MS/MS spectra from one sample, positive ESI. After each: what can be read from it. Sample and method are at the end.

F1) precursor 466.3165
>50%: 252.1375 [C17H18NO+] / 337.2530 [C24H33O+]. 10-50%: 157.1014 [C12H13+] / 159.1159 [C12H15+] / 161.1413 / 196.1122 [C14H14N+] / 199.1468 [C15H19+] / 209.1351 [C16H17+] / 211.1483 [C16H19+] / 213.1638 [C16H21+] / 225.1663 [C17H21+] / 227.1467 / 227.1809 [C17H23+] / 229.1582 [C16H21O+] / 237.1154 / 253.1408 / 319.2411 [C24H31+] / 339.2718 [C24H35O+] / 412.2861 [C26H38NO3+ (3 H2O lost)]. <10%: 95.0840 [C7H11+] / 106.0680 / 169.1027 [C13H13+] / 215.1802 [C16H23+] / 224.1101 / 242.2086 / 309.2547 [C23H33+] / 338.2629 / 412.2386.
Identity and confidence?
[M+H]+ of C26H43NO6: glycocholic acid, CC(CCC(=O)NCC(=O)O)C1CCC2C3C(O)CC4CC(O)CCC4(C)C3CC(O)C12C, or an isomer much like it. Likely class: Steroids and steroid derivatives. RT = 4.8 min.
Structure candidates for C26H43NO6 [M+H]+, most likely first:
  glycocholic acid, CC(CCC(=O)NCC(=O)O)C1CCC2C3C(O)CC4CC(O)CCC4(C)C3CC(O)C12C (47%)
  CC(CCC(=O)NCC(=O)O)C1CCC2C3(O)CCC4CC(O)CCC4(C)C3CC(O)C12C (12%)
  other (41%)

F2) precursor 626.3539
>50%: 414.3003 [C26H40NO3+]. 10-50%: 321.2573 [C24H33+] / 339.2686 [C24H35O+] / 415.3037. <10%: 158.0811 / 201.1640 [C15H21+] / 211.1482 [C16H19+] / 215.1797 [C16H23+] / 229.1600 [C16H21O+] / 340.2719 / 432.3102 / 623.0319.
Annotation?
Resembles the [M+H]+ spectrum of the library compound (CC(CCC(=O)O)C1CCC2C3CCC4CC(OC5OC(C(=O)O)C(O)C(O)C5O)CCC4(C)C3CC(O)C12C, m/z 569.3320); the precursor differs by +C2H3NO. 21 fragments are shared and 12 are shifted. Likely C32H51NO11, observed as [M+H]+. Treat the relationship as a lead only. RT = 4.8 min

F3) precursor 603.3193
>50%: 478.2353 / 479.2417 [C29H35O6+]. 10-50%: 299.1391 [C17H19N2O3+] / 346.1922 [C22H24N3O+] / 406.2125 / 447.2138 [C28H31O5+] / 448.2248 / 480.2457 / 603.3143 [C34H43N4O6+ (precursor)]. <10%: 148.0050 / 333.1816 / 347.1953 / 357.1749 / 374.1864 [C23H24N3O2+] / 392.1960 [C23H26N3O3+] / 407.2214 / 418.2113 [C25H28N3O3+] / 419.2183 / 420.2188 [C26H30NO4+] / 434.2451 / 476.2168 [C27H30N3O5+] / 477.2187 / 481.2487 / 486.2682 [C31H36NO4+].
Annotation?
Likely formula C34H42N4O6 ([M+H]+, ion C34H43N4O6+). Likely class: Tetrapyrroles and derivatives. RT = 5.0 min

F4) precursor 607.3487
>50%: 180.1026 [C10H14NO2+] / 194.1170 [C11H16NO2+]. 10-50%: 181.1069 / 195.1194 / 303.1701 / 304.1738 / 317.1904 [C23H25O+] / 357.1832 / 358.1886. <10%: 124.0596 [C3H10NO4+] / 124.0754 [C7H10NO+] / 135.1225 [C4H15N4O+] / 184.0749 [C12H10NO+] / 194.0809 [C10H12NO3+] / 206.1992 / 255.2190 [C13H27N4O+] / 359.1845 / 482.2870 [C29H40NO5+] / 488.2710 / 497.2270 / 510.2688 [C33H36NO4+ (CH11N3O2 lost)] / 605.3889.
What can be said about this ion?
Likely formula C34H46N4O6 ([M+H]+, ion C34H47N4O6+). Likely class: Tetrapyrroles and derivatives. RT = 5.6 min

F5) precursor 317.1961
>50%: 141.0558 [C7H9O3+] / 169.0486 [C8H9O4+]. 10-50%: 95.0508 [C6H7O+] / 97.0654 [C6H9O+] / 113.0593 [C6H9O2+] / 125.0238 [C6H5O3+] / 142.0578 / 167.0350 [C8H7O4+] / 170.0561. <10%: 111.0442 [C6H7O2+] / 123.0410 / 139.0422 / 159.0693.
What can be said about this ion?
Likely formula C16H28O6 ([M+H]+, ion C16H29O6+). RT = 5.8 min

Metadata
Source: Homo sapiens
MS platform: maXis
Sample metadata: material: plasma
Study: S aureus infection biomarkers
